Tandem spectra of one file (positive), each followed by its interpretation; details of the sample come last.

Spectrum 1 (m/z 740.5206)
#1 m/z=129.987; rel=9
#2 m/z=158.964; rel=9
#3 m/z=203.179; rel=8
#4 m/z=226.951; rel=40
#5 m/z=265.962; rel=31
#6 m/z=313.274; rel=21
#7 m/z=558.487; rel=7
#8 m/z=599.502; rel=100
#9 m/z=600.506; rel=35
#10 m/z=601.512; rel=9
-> Level 3: PE 36:4 | C41H74NO8P | [M+H]+. Sum composition; the individual chains are not resolved. It comes off at 12.1 min.

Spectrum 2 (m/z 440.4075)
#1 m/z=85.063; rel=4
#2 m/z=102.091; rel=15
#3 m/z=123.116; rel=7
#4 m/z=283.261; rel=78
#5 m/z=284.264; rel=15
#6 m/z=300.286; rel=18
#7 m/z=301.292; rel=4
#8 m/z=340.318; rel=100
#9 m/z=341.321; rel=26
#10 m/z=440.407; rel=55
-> Likely formula C27H53NO3 ([M+H]+, ion C27H54NO3+). It comes off at 7.2 min.
Chance of each structure for C27H53NO3 [M+H]+: 0.20 CCCCCCCCCCCCCCCC(=O)OCCN1C(C)(C)CC(O)CC1(C)C (in silico) | 0.80 something else

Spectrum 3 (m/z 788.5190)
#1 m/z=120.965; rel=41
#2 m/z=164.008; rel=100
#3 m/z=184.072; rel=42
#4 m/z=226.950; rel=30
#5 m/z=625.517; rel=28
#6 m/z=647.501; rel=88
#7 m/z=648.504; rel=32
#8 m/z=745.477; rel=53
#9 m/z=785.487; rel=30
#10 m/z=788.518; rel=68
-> Ion formula C43H76NNaO8P+; adduct and structure open. Likely class: Glycerophospholipids. Another ion of the same compound would help confirm this. It comes off at 12.1 min.

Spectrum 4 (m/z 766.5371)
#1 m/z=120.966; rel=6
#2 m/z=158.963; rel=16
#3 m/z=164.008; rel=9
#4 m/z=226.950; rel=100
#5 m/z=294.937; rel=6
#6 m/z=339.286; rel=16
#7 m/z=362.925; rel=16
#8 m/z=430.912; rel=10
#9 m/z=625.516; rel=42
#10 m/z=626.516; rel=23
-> phosphatidylethanolamine; PE 38:5; C43H76NO8P; [M+H]+. Sum composition; the individual chains are not resolved. It comes off at 12.0 min.

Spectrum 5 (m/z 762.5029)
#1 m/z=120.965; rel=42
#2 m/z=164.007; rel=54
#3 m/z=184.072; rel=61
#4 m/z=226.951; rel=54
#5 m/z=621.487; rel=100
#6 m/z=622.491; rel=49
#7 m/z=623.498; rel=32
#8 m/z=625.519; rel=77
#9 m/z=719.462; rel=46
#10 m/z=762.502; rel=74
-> Ion formula C41H74NNaO8P+; adduct and structure open. Another ion of the same compound would help confirm this. It comes off at 12.2 min.

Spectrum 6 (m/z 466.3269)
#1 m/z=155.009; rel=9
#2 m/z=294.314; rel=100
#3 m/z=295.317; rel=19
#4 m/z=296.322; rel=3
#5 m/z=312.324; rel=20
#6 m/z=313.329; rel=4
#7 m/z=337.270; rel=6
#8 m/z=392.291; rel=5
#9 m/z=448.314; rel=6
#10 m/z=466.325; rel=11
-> Likely formula C23H48NO6P ([M+H]+, ion C23H49NO6P+). Likely class: Glycerophospholipids. It comes off at 7.2 min.
Chance of each structure for C23H48NO6P [M+H]+: 0.09 CCCCCCCCC=CCCCCCCCCNCCOP(=O)(O)OCC(O)CO (in silico) | 0.91 something else

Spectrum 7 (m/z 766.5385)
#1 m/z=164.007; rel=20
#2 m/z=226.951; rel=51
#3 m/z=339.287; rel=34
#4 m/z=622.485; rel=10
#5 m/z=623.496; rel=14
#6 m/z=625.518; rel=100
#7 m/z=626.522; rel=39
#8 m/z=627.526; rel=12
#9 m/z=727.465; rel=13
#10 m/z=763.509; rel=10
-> PE 38:5, C43H76NO8P, [M+H]+; phosphatidylethanolamine by its class-specific fragments. Sum composition; the individual chains are not resolved. It comes off at 12.1 min.

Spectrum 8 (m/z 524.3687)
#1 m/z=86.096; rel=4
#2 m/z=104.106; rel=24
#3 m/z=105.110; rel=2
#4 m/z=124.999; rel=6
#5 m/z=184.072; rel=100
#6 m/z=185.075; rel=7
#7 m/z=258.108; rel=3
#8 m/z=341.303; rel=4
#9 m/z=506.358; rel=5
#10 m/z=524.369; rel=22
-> LPC 18:0, C26H54NO7P, [M+H]+; lysophosphatidylcholine by its class-specific fragments. Branching and the place of the chain on the backbone are not determined. It comes off at 7.0 min.

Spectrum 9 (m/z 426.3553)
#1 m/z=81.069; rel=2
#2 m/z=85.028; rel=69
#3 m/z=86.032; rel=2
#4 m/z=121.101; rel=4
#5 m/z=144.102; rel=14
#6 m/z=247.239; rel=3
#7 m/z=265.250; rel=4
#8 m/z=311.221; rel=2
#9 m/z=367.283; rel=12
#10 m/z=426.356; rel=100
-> C25H47NO4, seen as [M+H]+: CAR 18:1. Double-bond position and branching are not determined. It comes off at 6.9 min.

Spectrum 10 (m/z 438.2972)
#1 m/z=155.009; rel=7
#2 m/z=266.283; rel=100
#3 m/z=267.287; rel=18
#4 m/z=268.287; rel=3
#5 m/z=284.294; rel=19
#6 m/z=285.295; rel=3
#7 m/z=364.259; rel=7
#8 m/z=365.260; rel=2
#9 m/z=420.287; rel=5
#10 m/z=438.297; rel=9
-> [M+H]+ of LPE O-16:1, C21H44NO6P; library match, given at the level the spectrum supports. Double-bond position and branching are not determined. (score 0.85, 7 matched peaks). It comes off at 6.6 min.

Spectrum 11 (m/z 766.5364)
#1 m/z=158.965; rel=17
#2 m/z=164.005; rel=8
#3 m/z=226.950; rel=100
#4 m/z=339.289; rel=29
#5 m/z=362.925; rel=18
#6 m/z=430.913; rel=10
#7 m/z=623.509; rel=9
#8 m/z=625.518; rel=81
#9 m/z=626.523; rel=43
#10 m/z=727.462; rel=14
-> Level 3: PE 38:5 | C43H76NO8P | [M+H]+. Sum composition; the individual chains are not resolved. It comes off at 12.1 min.

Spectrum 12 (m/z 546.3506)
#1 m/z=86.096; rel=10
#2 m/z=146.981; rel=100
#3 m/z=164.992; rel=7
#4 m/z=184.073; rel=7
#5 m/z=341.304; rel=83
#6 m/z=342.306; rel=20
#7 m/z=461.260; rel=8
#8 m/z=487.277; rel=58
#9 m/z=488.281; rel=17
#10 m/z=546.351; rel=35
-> Tentative: LPC 18:0 (C26H54NO7P, [M+Na]+). Branching and the place of the chain on the backbone are not determined. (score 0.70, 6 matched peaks). It comes off at 6.9 min.

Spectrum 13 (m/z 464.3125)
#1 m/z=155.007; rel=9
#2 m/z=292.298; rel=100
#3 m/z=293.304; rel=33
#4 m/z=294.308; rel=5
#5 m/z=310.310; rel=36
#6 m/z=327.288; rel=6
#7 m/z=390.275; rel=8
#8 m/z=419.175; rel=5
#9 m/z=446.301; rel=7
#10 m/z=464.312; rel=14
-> Likely formula C23H46NO6P ([M+H]+, ion C23H47NO6P+). It comes off at 6.7 min.
Chance of each structure for C23H46NO6P [M+H]+: 0.14 CCCCCC=CCC=CCCCCCCCCNCCOP(=O)(O)OCC(O)CO (in silico) | 0.86 something else

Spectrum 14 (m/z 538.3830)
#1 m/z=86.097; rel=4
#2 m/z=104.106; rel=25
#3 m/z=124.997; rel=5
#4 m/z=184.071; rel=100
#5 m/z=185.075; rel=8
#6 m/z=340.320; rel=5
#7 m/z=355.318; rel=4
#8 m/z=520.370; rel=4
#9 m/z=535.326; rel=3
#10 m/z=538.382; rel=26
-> LPC 19:0, C27H56NO7P, [M+H]+; lysophosphatidylcholine by its class-specific fragments. Branching and the place of the chain on the backbone are not determined. It comes off at 7.4 min.

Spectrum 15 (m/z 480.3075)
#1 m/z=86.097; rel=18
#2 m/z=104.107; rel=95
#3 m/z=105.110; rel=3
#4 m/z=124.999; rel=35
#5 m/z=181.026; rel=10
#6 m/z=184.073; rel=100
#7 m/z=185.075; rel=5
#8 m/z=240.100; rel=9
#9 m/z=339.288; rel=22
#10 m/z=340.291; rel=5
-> Ion formula C23H47NO7P+; adduct and structure open. Likely class: Glycerophospholipids. It comes off at 6.6 min.

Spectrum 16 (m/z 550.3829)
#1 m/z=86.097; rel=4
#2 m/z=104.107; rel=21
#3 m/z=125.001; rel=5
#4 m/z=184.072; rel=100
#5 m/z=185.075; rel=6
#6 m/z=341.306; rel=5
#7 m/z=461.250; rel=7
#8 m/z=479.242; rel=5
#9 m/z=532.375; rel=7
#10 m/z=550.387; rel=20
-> Fragments are those of a lysophosphatidylcholine. Mass fits LPC 20:1, C28H56NO7P, as [M+H]+. The chain is known only by its carbons and double bonds. It comes off at 7.2 min.

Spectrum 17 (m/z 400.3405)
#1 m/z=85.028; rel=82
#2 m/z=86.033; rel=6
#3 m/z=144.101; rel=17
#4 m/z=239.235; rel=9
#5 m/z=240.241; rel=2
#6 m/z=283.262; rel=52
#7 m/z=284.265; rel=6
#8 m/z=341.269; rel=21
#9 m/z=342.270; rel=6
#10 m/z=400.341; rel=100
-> CAR 16:0, C23H45NO4, [M+H]+; acylcarnitine by its class-specific fragments. It comes off at 6.8 min.

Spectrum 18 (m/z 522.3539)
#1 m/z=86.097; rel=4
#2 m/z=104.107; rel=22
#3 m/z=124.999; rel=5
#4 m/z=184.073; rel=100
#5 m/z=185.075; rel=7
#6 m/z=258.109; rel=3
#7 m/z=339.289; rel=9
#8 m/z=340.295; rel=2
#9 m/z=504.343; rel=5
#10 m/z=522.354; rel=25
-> Level 3: LPC 18:1 | C26H52NO7P | [M+H]+. It comes off at 6.6 min.

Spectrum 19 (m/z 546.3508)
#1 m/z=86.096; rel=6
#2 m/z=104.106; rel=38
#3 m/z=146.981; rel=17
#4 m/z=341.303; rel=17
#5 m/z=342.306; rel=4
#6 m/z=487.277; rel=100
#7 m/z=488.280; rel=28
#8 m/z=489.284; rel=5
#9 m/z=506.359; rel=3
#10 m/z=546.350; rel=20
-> C26H54NO7P, seen as [M+Na]+: LPC 18:0. Branching and the place of the chain on the backbone are not determined. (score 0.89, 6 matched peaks). It comes off at 7.0 min.

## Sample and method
Species: Mus musculus
MS platform: impact
Preparation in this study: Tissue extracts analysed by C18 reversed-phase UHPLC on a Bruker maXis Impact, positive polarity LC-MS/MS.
Run details: material: vagina; method: C18 RP-UHPLC positive maXis Impact
Accession: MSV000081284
